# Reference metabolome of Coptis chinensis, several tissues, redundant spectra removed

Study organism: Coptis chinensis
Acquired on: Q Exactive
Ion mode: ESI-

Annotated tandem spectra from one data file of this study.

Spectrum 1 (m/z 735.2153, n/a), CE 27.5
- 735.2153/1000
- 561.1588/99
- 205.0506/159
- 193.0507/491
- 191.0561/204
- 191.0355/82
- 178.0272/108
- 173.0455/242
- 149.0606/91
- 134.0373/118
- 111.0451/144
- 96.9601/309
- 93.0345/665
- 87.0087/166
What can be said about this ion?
Ion C34H39O18-, likely [M-H]- of C34H40O18; structure open. (p = 0.90).
Peaks:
- 735.2153 C34H39O18- (precursor)
- 205.0506 C11H9O4-
- 193.0507 C10H9O4-
- 191.0561 C7H11O6-
- 191.0355 C10H7O4-
- 178.0272 C9H6O4-•
- 173.0455 C7H9O5-
- 149.0606 C9H9O2-
- 134.0373 C8H6O2-•
- 111.0451 C6H7O2-
- 93.0345 C6H5O-
- 87.0087 C3H3O3-

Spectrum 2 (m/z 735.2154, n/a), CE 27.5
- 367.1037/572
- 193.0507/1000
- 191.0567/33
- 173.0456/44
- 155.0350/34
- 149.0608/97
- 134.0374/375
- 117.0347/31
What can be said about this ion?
The ion is C34H39O18-. (p = 1.00).
Peaks:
- 367.1037 C17H19O9-
- 193.0507 C10H9O4-
- 173.0456 C7H9O5-
- 149.0608 C9H9O2-
- 134.0374 C8H6O2-•

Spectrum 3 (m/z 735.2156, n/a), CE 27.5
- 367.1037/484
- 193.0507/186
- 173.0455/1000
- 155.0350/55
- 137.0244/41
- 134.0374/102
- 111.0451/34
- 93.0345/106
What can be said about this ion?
The ion is C34H39O18-. (p = 0.99).
Peaks:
- 367.1037 C17H19O9-
- 193.0507 C10H9O4-
- 173.0455 C7H9O5-
- 155.0350 C7H7O4-
- 137.0244 C7H5O3-
- 134.0374 C8H6O2-•
- 93.0345 C6H5O-

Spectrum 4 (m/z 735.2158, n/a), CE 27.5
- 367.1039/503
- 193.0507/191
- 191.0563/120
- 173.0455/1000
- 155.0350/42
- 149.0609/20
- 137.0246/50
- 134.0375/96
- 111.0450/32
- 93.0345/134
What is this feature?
The ion is C34H39O18-. (p = 0.99).
Peaks:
- 367.1039 C17H19O9-
- 193.0507 C10H9O4-
- 191.0563 C7H11O6-
- 173.0455 C7H9O5-
- 155.0350 C7H7O4-
- 137.0246 C7H5O3-
- 93.0345 C6H5O-

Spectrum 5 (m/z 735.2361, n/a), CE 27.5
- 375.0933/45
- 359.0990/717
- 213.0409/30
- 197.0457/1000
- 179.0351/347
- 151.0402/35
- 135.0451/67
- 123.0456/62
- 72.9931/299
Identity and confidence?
Ion formula probably C31H43O20-. (p = 0.80).
Peaks:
- 375.0933 C15H19O11-
- 359.0990 C15H19O10-
- 197.0457 C9H9O5-
- 179.0351 C9H7O4-
- 135.0451 C8H7O2-
- 123.0456 C7H7O2-
- 72.9931 C2HO3-

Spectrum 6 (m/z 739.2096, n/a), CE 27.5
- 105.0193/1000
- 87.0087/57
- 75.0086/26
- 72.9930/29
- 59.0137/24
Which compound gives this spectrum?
C33H39O19- fits the precursor and fragments; [M-H]- of C33H40O19. Structure not assigned.
Peaks:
- 105.0193 C3H5O4-
- 87.0087 C3H3O3-

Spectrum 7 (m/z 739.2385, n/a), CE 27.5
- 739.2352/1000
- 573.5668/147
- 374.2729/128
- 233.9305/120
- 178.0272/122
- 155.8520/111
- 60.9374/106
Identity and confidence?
Unassigned.

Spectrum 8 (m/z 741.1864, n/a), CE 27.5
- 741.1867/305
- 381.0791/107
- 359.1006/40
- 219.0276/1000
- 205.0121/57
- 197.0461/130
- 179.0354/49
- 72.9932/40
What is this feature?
Unknown.

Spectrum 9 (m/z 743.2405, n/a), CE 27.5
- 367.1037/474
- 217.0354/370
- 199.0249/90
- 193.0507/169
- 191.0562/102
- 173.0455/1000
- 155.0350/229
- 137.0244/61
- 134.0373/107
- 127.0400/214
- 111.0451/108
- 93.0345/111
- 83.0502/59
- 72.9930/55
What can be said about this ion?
Ion C33H43O19-, likely [M-H]- of C33H44O19; structure open. (p = 0.96).
Peaks:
- 367.1037 C17H19O9-
- 217.0354 C8H9O7-
- 199.0249 C8H7O6-
- 193.0507 C10H9O4-
- 191.0562 C7H11O6-
- 173.0455 C7H9O5-
- 155.0350 C7H7O4-
- 137.0244 C7H5O3-
- 134.0373 C8H6O2-•
- 127.0400 C6H7O3-
- 111.0451 C6H7O2-
- 93.0345 C6H5O-
- 83.0502 C5H7O-
- 72.9930 C2HO3-

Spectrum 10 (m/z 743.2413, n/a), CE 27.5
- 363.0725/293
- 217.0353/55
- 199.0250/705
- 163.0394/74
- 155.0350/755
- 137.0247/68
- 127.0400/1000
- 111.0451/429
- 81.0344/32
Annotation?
Ion formula probably C33H43O19-. (p = 0.89).
Peaks:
- 363.0725 C17H15O9-
- 217.0353 C8H9O7-
- 199.0250 C8H7O6-
- 163.0394 C9H7O3-
- 155.0350 C7H7O4-
- 137.0247 C7H5O3-
- 127.0400 C6H7O3-
- 111.0451 C6H7O2-

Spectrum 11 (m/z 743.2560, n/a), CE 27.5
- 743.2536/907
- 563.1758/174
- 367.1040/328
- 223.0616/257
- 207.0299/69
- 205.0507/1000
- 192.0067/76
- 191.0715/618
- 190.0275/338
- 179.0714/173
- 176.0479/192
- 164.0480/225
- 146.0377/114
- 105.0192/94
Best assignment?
Ion C37H43O16-, likely [M-H]- of C37H44O16; structure open. (p = 0.98).
Peaks:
- 743.2536 C37H43O16- (precursor)
- 563.1758 C27H31O13-
- 367.1040 C17H19O9-
- 223.0616 C11H11O5-
- 207.0299 C10H7O5-
- 205.0507 C11H9O4-
- 191.0715 C11H11O3-
- 190.0275 C10H6O4-•
- 179.0714 C10H11O3-
- 176.0479 C10H8O3-•
- 164.0480 C9H8O3-•
- 146.0377 C9H6O2-•
- 105.0192 C3H5O4-

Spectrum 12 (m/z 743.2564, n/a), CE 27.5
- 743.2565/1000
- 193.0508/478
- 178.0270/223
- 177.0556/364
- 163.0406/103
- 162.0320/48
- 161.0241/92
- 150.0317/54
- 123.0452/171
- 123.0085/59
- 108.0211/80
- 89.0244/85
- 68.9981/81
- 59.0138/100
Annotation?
Ion C37H43O16-, likely [M-H]- of C37H44O16; structure open. (p = 0.98).
Peaks:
- 743.2565 C37H43O16- (precursor)
- 193.0508 C10H9O4-
- 178.0270 C9H6O4-•
- 177.0556 C10H9O3-
- 163.0406 C9H7O3-
- 162.0320 C9H6O3-•
- 161.0241 C9H5O3-
- 150.0317 C8H6O3-•
- 123.0452 C7H7O2-
- 108.0211 C6H4O2-•
- 89.0244 C3H5O3-
- 68.9981 C3HO2-
- 59.0138 C2H3O2-

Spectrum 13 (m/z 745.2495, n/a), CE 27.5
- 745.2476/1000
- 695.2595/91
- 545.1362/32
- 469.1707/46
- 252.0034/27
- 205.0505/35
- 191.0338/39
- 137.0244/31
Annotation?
Unassigned.

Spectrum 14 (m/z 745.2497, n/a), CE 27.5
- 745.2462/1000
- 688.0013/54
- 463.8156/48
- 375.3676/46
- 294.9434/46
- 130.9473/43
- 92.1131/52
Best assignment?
Unassigned.

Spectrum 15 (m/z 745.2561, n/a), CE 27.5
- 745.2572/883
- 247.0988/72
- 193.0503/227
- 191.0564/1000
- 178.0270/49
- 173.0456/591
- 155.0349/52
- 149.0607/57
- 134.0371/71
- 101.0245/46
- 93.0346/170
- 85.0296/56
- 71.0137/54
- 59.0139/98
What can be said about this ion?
Ion C33H45O19-, likely [M-H]- of C33H46O19; structure open. (p = 0.75).
Peaks:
- 745.2572 C33H45O19- (precursor)
- 247.0988 C14H15O4-
- 193.0503 C10H9O4-
- 191.0564 C7H11O6-
- 173.0456 C7H9O5-
- 155.0349 C7H7O4-
- 149.0607 C9H9O2-
- 101.0245 C4H5O3-
- 93.0346 C6H5O-
- 85.0296 C4H5O2-
- 71.0137 C3H3O2-
- 59.0139 C2H3O2-

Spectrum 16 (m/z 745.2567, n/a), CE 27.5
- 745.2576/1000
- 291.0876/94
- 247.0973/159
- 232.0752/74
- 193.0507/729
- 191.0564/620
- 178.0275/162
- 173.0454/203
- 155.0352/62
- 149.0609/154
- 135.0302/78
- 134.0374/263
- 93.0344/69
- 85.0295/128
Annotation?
The ion is C33H45O19-. (p = 0.93).
Peaks:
- 745.2576 C33H45O19- (precursor)
- 291.0876 C15H15O6-
- 247.0973 C14H15O4-
- 232.0752 C13H12O4-•
- 193.0507 C10H9O4-
- 191.0564 C7H11O6-
- 178.0275 C9H6O4-•
- 173.0454 C7H9O5-
- 155.0352 C7H7O4-
- 149.0609 C9H9O2-
- 135.0302 C4H7O5-
- 134.0374 C8H6O2-•
- 93.0344 C6H5O-
- 85.0295 C4H5O2-

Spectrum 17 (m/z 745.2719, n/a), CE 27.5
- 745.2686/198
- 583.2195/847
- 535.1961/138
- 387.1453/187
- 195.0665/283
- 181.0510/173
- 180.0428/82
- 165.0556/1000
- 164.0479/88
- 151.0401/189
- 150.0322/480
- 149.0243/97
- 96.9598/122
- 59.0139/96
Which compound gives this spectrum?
Ion C37H45O16-, likely [M-H]- of C37H46O16; structure open. (p = 0.97).
Peaks:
- 745.2686 C37H45O16- (precursor)
- 583.2195 C31H35O11-
- 535.1961 C30H31O9-
- 387.1453 C21H23O7-
- 195.0665 C10H11O4-
- 181.0510 C9H9O4-
- 165.0556 C9H9O3-
- 151.0401 C8H7O3-
- 150.0322 C8H6O3-•
- 149.0243 C8H5O3-
- 59.0139 C2H3O2-

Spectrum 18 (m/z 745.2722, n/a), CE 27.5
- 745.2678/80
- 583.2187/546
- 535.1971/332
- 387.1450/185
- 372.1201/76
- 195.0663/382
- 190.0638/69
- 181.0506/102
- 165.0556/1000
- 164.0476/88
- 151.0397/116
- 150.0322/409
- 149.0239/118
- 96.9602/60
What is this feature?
Ion C37H45O16-, likely [M-H]- of C37H46O16; structure open. Class: Lignan glycosides. (p = 0.97).
Peaks:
- 745.2678 C37H45O16- (precursor)
- 583.2187 C31H35O11-
- 535.1971 C30H31O9-
- 387.1450 C21H23O7-
- 195.0663 C10H11O4-
- 181.0506 C9H9O4-
- 165.0556 C9H9O3-
- 151.0397 C8H7O3-
- 150.0322 C8H6O3-•
- 149.0239 C8H5O3-

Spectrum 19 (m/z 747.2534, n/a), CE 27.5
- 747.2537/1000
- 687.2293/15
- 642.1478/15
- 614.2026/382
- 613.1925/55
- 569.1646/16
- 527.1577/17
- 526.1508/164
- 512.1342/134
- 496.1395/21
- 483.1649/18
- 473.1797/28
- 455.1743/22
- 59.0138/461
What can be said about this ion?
No confident match or formula.

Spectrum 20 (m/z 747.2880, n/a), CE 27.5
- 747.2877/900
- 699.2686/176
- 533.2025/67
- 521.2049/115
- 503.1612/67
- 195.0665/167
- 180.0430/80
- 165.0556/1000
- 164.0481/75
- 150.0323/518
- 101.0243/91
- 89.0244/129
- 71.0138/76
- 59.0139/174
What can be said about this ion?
Ion C37H47O16-, likely [M-H]- of C37H48O16; structure open. (p = 0.97).
Chance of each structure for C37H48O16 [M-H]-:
- COc1cc(C(O)C(CO)Oc2c(OC)cc(C3Oc4c(OC)cc(CCCOC5OC(CO)C(O)C(O)C5O)cc4C3CO)cc2OC)ccc1O (in silico) (9%)
- COc1cc(C(O)C(CO)Oc2c(OC)cc(C3Oc4c(OC)cc(CCCO)cc4C3COC3OC(CO)C(O)C(O)C3O)cc2OC)ccc1O (4%)
- none of these (87%)
Peaks:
- 747.2877 C37H47O16- (precursor)
- 699.2686 C36H43O14-
- 533.2025 C27H33O11-
- 521.2049 C26H33O11-
- 503.1612 C18H31O16-
- 195.0665 C10H11O4-
- 165.0556 C9H9O3-
- 150.0323 C8H6O3-•
- 101.0243 C4H5O3-
- 89.0244 C3H5O3-
- 71.0138 C3H3O2-
- 59.0139 C2H3O2-

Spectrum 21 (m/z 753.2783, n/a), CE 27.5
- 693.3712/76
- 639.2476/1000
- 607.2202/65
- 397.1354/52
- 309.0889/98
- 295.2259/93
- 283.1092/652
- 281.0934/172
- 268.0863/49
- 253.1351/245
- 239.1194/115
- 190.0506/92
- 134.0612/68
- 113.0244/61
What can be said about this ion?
No confident match or formula.

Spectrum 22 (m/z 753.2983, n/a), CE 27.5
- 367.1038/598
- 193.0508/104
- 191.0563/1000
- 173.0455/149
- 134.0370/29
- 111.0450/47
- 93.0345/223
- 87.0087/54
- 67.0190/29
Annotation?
Ion formula probably C36H49O17-. (p = 0.57).
Peaks:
- 367.1038 C17H19O9-
- 193.0508 C10H9O4-
- 191.0563 C7H11O6-
- 173.0455 C7H9O5-
- 111.0450 C6H7O2-
- 93.0345 C6H5O-
- 87.0087 C3H3O3-

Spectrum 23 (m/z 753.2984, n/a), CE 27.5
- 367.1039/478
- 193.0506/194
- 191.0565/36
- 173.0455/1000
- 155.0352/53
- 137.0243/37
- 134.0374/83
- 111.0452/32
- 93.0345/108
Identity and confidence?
Ion formula probably C36H49O17-. (p = 0.51).
Peaks:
- 367.1039 C17H19O9-
- 193.0506 C10H9O4-
- 173.0455 C7H9O5-
- 155.0352 C7H7O4-
- 93.0345 C6H5O-

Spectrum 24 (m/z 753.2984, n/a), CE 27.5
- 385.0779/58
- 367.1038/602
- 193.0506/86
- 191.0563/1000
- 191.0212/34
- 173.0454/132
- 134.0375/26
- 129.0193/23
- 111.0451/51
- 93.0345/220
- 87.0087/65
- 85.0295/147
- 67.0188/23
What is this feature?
Ion formula probably C36H49O17-. (p = 0.57).
Peaks:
- 385.0779 C16H17O11-
- 367.1038 C17H19O9-
- 193.0506 C10H9O4-
- 191.0563 C7H11O6-
- 173.0454 C7H9O5-
- 111.0451 C6H7O2-
- 93.0345 C6H5O-
- 87.0087 C3H3O3-
- 85.0295 C4H5O2-

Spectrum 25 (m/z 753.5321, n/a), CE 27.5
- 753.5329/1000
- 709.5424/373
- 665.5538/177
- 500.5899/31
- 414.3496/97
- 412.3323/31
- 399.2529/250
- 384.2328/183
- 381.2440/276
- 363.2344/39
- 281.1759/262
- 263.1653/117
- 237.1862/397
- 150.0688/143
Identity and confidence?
No annotation.

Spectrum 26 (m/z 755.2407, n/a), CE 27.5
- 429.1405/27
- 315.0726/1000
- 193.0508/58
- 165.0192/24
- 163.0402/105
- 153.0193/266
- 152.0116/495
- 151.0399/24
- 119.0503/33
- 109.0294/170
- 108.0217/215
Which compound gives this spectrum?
Ion formula probably C34H43O19-. (p = 0.68).
Peaks:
- 315.0726 C13H15O9-
- 193.0508 C10H9O4-
- 163.0402 C9H7O3-
- 153.0193 C7H5O4-
- 152.0116 C7H4O4-•
- 109.0294 C6H5O2-
- 108.0217 C6H4O2-•

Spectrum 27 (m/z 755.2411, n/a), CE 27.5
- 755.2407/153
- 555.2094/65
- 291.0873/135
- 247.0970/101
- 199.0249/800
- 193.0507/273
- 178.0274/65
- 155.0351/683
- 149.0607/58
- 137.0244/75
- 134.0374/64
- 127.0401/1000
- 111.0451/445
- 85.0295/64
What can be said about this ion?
Ion formula probably C34H43O19-. (p = 0.64).
Peaks:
- 755.2407 C34H43O19- (precursor)
- 555.2094 C26H35O13-
- 291.0873 C15H15O6-
- 247.0970 C14H15O4-
- 199.0249 C8H7O6-
- 193.0507 C10H9O4-
- 155.0351 C7H7O4-
- 149.0607 C9H9O2-
- 137.0244 C7H5O3-
- 127.0401 C6H7O3-
- 111.0451 C6H7O2-
- 85.0295 C4H5O2-

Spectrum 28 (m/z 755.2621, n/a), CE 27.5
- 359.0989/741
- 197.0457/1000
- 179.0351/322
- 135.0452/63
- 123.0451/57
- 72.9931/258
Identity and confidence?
Formula only (level 4): ion C31H47O21-; adduct uncertain.
Peaks:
- 359.0989 C15H19O10-
- 197.0457 C9H9O5-
- 179.0351 C9H7O4-
- 135.0452 C8H7O2-
- 123.0451 C7H7O2-
- 72.9931 C2HO3-

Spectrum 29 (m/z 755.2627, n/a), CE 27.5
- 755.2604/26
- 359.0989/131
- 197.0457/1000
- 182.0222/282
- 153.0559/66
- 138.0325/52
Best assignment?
The ion is C31H47O21-. Class: Tannins. (p = 0.94).
Peaks:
- 755.2604 C31H47O21- (precursor)
- 359.0989 C15H19O10-
- 197.0457 C9H9O5-
- 182.0222 C8H6O5-•
- 153.0559 C8H9O3-

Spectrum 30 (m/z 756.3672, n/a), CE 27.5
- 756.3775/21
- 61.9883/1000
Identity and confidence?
Not annotated.

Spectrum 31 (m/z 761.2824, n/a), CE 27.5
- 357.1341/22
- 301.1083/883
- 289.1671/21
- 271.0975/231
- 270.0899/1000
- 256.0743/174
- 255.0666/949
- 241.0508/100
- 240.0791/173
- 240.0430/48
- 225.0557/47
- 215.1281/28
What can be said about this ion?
Not annotated.

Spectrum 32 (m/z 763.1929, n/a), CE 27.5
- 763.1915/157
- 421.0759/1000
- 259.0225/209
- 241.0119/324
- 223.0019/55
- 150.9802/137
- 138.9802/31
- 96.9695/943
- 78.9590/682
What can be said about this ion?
No confident match or formula.

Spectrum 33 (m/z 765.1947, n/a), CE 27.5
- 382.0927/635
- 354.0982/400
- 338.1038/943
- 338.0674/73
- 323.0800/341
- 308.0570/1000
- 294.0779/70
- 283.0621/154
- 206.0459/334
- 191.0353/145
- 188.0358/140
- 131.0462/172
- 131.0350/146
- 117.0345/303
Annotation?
No annotation.
